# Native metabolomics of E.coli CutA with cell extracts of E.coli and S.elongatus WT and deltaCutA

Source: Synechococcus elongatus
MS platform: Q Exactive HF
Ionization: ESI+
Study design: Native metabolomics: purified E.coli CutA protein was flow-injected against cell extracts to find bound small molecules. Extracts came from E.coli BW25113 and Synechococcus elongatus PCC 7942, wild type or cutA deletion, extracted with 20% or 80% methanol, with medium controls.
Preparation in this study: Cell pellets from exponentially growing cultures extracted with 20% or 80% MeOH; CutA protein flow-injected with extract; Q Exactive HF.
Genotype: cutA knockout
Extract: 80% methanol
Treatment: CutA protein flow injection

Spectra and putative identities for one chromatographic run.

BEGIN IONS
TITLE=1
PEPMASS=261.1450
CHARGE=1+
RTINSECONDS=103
84.0451 43 C4H6NO+
86.0971 100 C5H12N+
130.0502 14 C5H8NO3+
132.1021 40 C6H14NO2+
198.1126 15 C10H16NO3+
220.0211 7
244.1182 11 C11H18NO5+
END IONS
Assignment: gamma-Glutamylleucine, C11H20N2O5, [M+H]+, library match (level 2). SMILES CC(C)CC(NC(=O)CCC(N)C(=O)O)C(=O)O Isomers are not excluded. Belongs to Carboxylic acids and derivatives.

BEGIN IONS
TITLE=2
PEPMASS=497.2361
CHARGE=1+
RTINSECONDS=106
70.0659 96 C4H8N+
84.0450 15 C4H6NO+
129.0664 14 C5H9N2O2+
187.1080 100 C8H15N2O3+
195.0760 5
212.1039 9 C9H14N3O3+
219.1731 29 C13H21N3+•
240.0978 20 C10H14N3O4+
258.1432 7
303.3162 7
END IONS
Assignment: Ion C21H33N6O8+, likely [M+H]+ of C21H32N6O8; structure open. Likely class: Polypeptides. Confidence 0.97.
Structure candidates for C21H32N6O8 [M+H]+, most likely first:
- 0.22 CC(NC(=O)C1CCCN1C(=O)C(C)NC(=O)C(CCC(N)=O)NC(=O)C1CCC(=O)N1)C(=O)O (in silico)
- 0.78 none of these

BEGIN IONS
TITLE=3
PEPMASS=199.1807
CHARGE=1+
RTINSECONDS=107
72.0450 5 C3H6NO+
74.0972 100 C4H12N+
83.0859 5 C6H11+
100.0762 31 C5H10NO+
194.9433 12
199.1809 24 C11H23N2O+ precursor
END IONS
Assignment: Ion C11H23N2O+, likely [M+H]+ of C11H22N2O; structure open. Likely class: Organic carbonic acids and derivatives. Confidence 0.95.
Structure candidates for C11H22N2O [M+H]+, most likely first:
- 0.20 3-cyclohexyl-1,1-diethylurea, CCN(CC)C(=O)NC1CCCCC1
- 0.80 none of these

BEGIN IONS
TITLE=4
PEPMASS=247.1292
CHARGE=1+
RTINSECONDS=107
72.0815 100 C4H10N+
84.0451 47 C4H6NO+
118.0867 53 C5H12NO2+
130.0503 16 C5H8NO3+
156.1019 6 C8H14NO2+
184.0971 25 C9H14NO3+
230.1027 11 C10H16NO5+
247.1294 4 C10H19N2O5+ precursor
END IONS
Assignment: Composition C10H19N2O5+; not identified further. Confidence 1.00.

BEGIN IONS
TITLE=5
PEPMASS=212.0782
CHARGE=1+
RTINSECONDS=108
60.0564 100
84.9242 6
96.1289 6
151.0612 22 C6H7N4O+
168.0875 24
170.0563 11 C6H8N3O3+
171.0401 41
180.0511 11
212.0773 22 C7H10N5O3+ precursor
END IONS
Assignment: Ion C7H10N5O3+, likely [M+H]+ of C7H9N5O3; structure open. Confidence 0.90.

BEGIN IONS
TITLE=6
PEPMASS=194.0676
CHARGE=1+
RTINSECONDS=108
122.0352 3 C5H4N3O+
149.0460 2 C6H5N4O+
166.0725 4 C6H8N5O+
167.0566 18 C6H7N4O2+
177.0409 4 C7H5N4O2+
179.0440 1
194.0675 100 C7H8N5O2+ precursor
END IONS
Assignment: Ion C7H8N5O2+, likely [M+H]+ of C7H7N5O2; structure open. Confidence 1.00.
Structure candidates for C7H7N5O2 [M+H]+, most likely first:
- 0.43 6-(hydroxymethyl)-2-imino-1H-pteridin-4-ol, N=c1nc(O)c2nc(CO)cnc2[nH]1
- 0.08 2-amino-3-methyl-5H-pteridine-4,6-dione, Cn1c(N)nc2ncc(=O)[nH]c2c1=O
- 0.05 2-amino-7-methyl-3,5-dihydropteridine-4,6-dione, Cc1nc2[nH]c(=N)nc(O)c2[nH]c1=O
- 0.03 2-amino-3-methyl-8H-pteridine-4,7-dione, Cn1c(N)nc2[nH]c(=O)cnc2c1=O
- 0.41 none of these

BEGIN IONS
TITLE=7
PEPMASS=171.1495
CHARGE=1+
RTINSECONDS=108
55.0549 11 C4H7+
72.0451 91 C3H6NO+
83.0861 25 C6H11+
89.0716 100 C3H9N2O+
126.0915 4 C7H12NO+
148.9775 6
171.1495 82 C9H19N2O+ precursor
END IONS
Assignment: Ion C9H19N2O+, likely [M+H]+ of C9H18N2O; structure open. Confidence 0.90.
Structure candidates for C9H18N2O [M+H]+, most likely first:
- 0.28 3-Cyclohexyl-1,1-dimethylurea, CN(C)C(=O)NC1CCCCC1
- 0.72 none of these

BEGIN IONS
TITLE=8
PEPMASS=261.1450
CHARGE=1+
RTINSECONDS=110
84.0450 40 C4H6NO+
86.0971 100 C5H12N+
130.0498 12 C5H8NO3+
132.1021 43 C6H14NO2+
198.1126 15 C10H16NO3+
244.1183 9 C11H18NO5+
END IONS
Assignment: Neutral formula C11H20N2O5 ([M+H]+); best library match gamma-Glutamylleucine, SMILES CC(C)CC(NC(=O)CCC(N)C(=O)O)C(=O)O. Isomers are not excluded. (Organic acids and derivatives / Carboxylic acids and derivatives)
